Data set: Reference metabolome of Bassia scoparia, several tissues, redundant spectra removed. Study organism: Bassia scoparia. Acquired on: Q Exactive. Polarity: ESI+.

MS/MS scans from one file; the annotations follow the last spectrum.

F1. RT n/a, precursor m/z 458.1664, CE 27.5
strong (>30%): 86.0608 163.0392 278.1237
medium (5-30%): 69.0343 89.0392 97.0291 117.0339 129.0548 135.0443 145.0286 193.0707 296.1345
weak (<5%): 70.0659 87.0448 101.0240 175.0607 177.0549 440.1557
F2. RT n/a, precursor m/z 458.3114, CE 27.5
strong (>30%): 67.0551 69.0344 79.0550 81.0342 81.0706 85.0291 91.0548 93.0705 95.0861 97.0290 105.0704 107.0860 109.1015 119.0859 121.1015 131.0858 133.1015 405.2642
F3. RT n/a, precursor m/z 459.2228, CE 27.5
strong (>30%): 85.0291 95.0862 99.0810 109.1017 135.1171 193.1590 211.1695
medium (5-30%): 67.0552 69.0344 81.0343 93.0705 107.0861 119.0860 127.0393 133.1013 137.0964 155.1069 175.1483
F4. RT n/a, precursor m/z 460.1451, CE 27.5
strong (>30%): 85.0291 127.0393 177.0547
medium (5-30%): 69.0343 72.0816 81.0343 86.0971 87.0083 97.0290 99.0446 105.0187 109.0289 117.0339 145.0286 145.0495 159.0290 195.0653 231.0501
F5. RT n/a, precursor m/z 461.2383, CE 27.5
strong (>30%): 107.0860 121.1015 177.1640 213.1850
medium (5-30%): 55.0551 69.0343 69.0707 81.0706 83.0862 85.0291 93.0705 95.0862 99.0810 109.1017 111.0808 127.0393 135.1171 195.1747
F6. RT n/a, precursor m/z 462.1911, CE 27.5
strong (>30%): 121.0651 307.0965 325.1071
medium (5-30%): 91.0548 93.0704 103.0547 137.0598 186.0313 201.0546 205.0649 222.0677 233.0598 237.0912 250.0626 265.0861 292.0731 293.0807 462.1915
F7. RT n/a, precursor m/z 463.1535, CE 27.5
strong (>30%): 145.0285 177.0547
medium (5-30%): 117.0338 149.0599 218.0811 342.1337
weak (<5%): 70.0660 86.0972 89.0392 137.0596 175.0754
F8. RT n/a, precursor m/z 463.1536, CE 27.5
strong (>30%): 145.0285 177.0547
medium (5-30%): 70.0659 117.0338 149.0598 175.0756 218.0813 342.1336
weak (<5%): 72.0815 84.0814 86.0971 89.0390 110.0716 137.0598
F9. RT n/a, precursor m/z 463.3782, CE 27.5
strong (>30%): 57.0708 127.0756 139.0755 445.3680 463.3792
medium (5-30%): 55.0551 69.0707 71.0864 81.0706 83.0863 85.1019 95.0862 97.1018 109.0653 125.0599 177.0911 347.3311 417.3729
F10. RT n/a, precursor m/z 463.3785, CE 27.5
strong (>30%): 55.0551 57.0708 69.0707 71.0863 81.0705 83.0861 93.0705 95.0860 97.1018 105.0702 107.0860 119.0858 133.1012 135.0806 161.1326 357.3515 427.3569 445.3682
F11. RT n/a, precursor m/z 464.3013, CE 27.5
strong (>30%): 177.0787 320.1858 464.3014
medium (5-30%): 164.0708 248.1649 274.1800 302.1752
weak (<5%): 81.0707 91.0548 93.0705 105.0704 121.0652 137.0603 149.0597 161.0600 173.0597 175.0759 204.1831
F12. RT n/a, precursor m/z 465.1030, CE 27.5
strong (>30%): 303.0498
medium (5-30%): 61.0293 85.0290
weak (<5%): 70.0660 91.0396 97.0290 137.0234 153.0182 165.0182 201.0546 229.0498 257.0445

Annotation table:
F1 (458.1664): Ion C20H28NO11+, likely [M+H]+ of C20H27NO11; structure open.
Assigned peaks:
- 69.0343: C4H5O+
- 70.0659: C4H8N+
- 86.0608: C4H8NO+
- 89.0392: C7H5+
- 97.0291: C5H5O2+
- 117.0339: C8H5O+
- 129.0548: C6H9O3+
- 135.0443: C8H7O2+
- 145.0286: C9H5O2+
- 163.0392: C9H7O3+
- 175.0607: C7H11O5+
- 177.0549: C10H9O3+
- 193.0707: C7H13O6+
- 278.1237: C11H20NO7+
- 296.1345: C11H22NO8+
- 440.1557: C20H26NO10+
F2 (458.3114): Ion C24H44NO7+, likely [M+NH4]+ of C24H40O7; structure open.
Assigned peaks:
- 67.0551: C5H7+
- 69.0344: C4H5O+
- 79.0550: C6H7+
- 81.0342: C5H5O+
- 81.0706: C6H9+
- 85.0291: C4H5O2+
- 91.0548: C7H7+
- 93.0705: C7H9+
- 95.0861: C7H11+
- 97.0290: C5H5O2+
- 105.0704: C8H9+
- 107.0860: C8H11+
- 109.1015: C8H13+
- 119.0859: C9H11+
- 121.1015: C9H13+
- 131.0858: C10H11+
- 133.1015: C10H13+
- 405.2642: C24H37O5+
F3 (459.2228): Composition C22H35O10+; not identified further.
Assigned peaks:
- 67.0552: C5H7+
- 69.0344: C4H5O+
- 81.0343: C5H5O+
- 85.0291: C4H5O2+
- 93.0705: C7H9+
- 95.0862: C7H11+
- 99.0810: C6H11O+
- 107.0861: C8H11+
- 109.1017: C8H13+
- 119.0860: C9H11+
- 127.0393: C6H7O3+
- 133.1013: C10H13+
- 135.1171: C10H15+
- 137.0964: C9H13O+
- 155.1069: C9H15O2+
- 175.1483: C13H19+
- 193.1590: C13H21O+
- 211.1695: C13H23O2+
F4 (460.1451): Composition C19H26NO12+; not identified further. Class: Organooxygen compounds.
Assigned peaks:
- 69.0343: C4H5O+
- 81.0343: C5H5O+
- 85.0291: C4H5O2+
- 87.0083: C3H3O3+
- 97.0290: C5H5O2+
- 99.0446: C5H7O2+
- 105.0187: C3H5O4+
- 109.0289: C6H5O2+
- 117.0339: C8H5O+
- 127.0393: C6H7O3+
- 145.0286: C9H5O2+
- 145.0495: C6H9O4+
- 159.0290: C6H7O5+
- 177.0547: C10H9O3+
- 195.0653: C10H11O4+
- 231.0501: C9H11O7+
F5 (461.2383): Composition C22H37O10+; not identified further.
Assigned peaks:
- 55.0551: C4H7+
- 69.0343: C4H5O+
- 69.0707: C5H9+
- 81.0706: C6H9+
- 83.0862: C6H11+
- 85.0291: C4H5O2+
- 93.0705: C7H9+
- 95.0862: C7H11+
- 99.0810: C6H11O+
- 107.0860: C8H11+
- 109.1017: C8H13+
- 111.0808: C7H11O+
- 121.1015: C9H13+
- 127.0393: C6H7O3+
- 135.1171: C10H15+
- 177.1640: C13H21+
- 195.1747: C13H23O+
- 213.1850: C13H25O2+
F6 (462.1911): Composition C27H28NO6+; not identified further.
Assigned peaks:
- 91.0548: C7H7+
- 93.0704: C7H9+
- 103.0547: C8H7+
- 121.0651: C8H9O+
- 137.0598: C8H9O2+
- 201.0546: C12H9O3+
- 205.0649: C15H9O+
- 233.0598: C16H9O2+
- 237.0912: C16H13O2+
- 250.0626: C16H10O3+•
- 265.0861: C17H13O3+
- 292.0731: C18H12O4+•
- 293.0807: C18H13O4+
- 307.0965: C19H15O4+
- 325.1071: C19H17O5+
- 462.1915: precursor
F7 (463.1535): Ion C22H27N2O7S+, likely [M+H]+ of C22H26N2O7S; structure open. Class: Carboxylic acids and derivatives.
Assigned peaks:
- 89.0392: C7H5+
- 117.0338: C8H5O+
- 145.0285: C9H5O2+
- 149.0599: C9H9O2+
- 175.0754: C11H11O2+
- 177.0547: C10H9O3+
- 218.0811: C12H12NO3+
- 342.1337: C19H20NO5+
Ranked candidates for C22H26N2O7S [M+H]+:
- COc1cc(C=CC(=O)NCC(SCC(N)C(=O)O)c2ccc(O)c(OC)c2)ccc1O (in silico): 0.14
- not listed: 0.86
F8 (463.1536): Ion C22H27N2O7S+, likely [M+H]+ of C22H26N2O7S; structure open. Class: Carboxylic acids and derivatives.
Assigned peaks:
- 70.0659: C4H8N+
- 72.0815: C4H10N+
- 86.0971: C5H12N+
- 89.0390: C7H5+
- 117.0338: C8H5O+
- 145.0285: C9H5O2+
- 149.0598: C9H9O2+
- 175.0756: C11H11O2+
- 177.0547: C10H9O3+
- 218.0813: C12H12NO3+
- 342.1336: C19H20NO5+
Ranked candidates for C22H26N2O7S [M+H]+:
- COc1cc(C=CC(=O)NCC(SCC(N)C(=O)O)c2ccc(O)c(OC)c2)ccc1O (in silico): 0.14
- not listed: 0.86
F9 (463.3782): Composition C29H51O4+; not identified further.
Assigned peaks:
- 55.0551: C4H7+
- 57.0708: C4H9+
- 69.0707: C5H9+
- 71.0864: C5H11+
- 81.0706: C6H9+
- 83.0863: C6H11+
- 85.1019: C6H13+
- 95.0862: C7H11+
- 97.1018: C7H13+
- 109.0653: C7H9O+
- 125.0599: C7H9O2+
- 127.0756: C7H11O2+
- 139.0755: C8H11O2+
- 177.0911: C11H13O2+
- 347.3311: C24H43O+
- 417.3729: C28H49O2+
- 445.3680: C29H49O3+
- 463.3792: precursor
F10 (463.3785): Composition C29H51O4+; not identified further.
Assigned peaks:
- 55.0551: C4H7+
- 57.0708: C4H9+
- 69.0707: C5H9+
- 71.0863: C5H11+
- 81.0705: C6H9+
- 83.0861: C6H11+
- 93.0705: C7H9+
- 95.0860: C7H11+
- 97.1018: C7H13+
- 105.0702: C8H9+
- 107.0860: C8H11+
- 119.0858: C9H11+
- 133.1012: C10H13+
- 135.0806: C9H11O+
- 161.1326: C12H17+
- 357.3515: C26H45+
- 427.3569: C29H47O2+
- 445.3682: C29H49O3+
Ranked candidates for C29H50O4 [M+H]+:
- Alpha-Tocospiro A, CC(=O)C1(O)C(C)=C(C)C(=O)C12CCC(C)(CCCC(C)CCCC(C)CCCC(C)C)O2: 0.11
- CC1=C2CCC(C)(CCCC(C)CCCC(C)CCCC(C)C)OC23OC3(C)C(C)(O)C1=O: 0.07
- CC1=C(CCC(C)(O)CCCC(C)CCCC(C)CCCC(C)C)C(=O)C2(C)OC2(C)C1=O: 0.04
- CC1=C(C)C(=O)C2(CCC(C)(O)CCCC(C)CCCC(C)CCCC(C)C)OC2(C)C1=O: 0.04
- not listed: 0.74
F11 (464.3013): Precursor ion composition C26H42NO6+; no structure assigned.
Assigned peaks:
- 164.0708: C9H10NO2+
- 177.0787: C10H11NO2+•
- 248.1649: C15H22NO2+
- 274.1800: C17H24NO2+
- 302.1752: C18H24NO3+
- 320.1858: C18H26NO4+
- 464.3014: precursor
F12 (465.1030): Hyperoside, C21H20O12, [M+H]+, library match (level 2). SMILES O=c1c(OC2OC(CO)C(O)C(O)C2O)c(-c2ccc(O)c(O)c2)oc2cc(O)cc(O)c12 The spectrum does not separate it from Isoquercitroside (O=c1c(OC2OC(C(O)CO)C(O)C2O)c(-c2ccc(O)c(O)c2)oc2cc(O)cc(O)c12). Compound class: Phenylpropanoids and polyketides > Flavonoids.
Assigned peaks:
- 61.0293: C2H5O2+
- 85.0290: C4H5O2+
- 91.0396: C3H7O3+
- 97.0290: C5H5O2+
- 137.0234: C7H5O3+
- 153.0182: C7H5O4+
- 165.0182: C8H5O4+
- 201.0546: C12H9O3+
- 229.0498: C13H9O4+
- 257.0445: C14H9O5+
- 303.0498: C15H11O7+
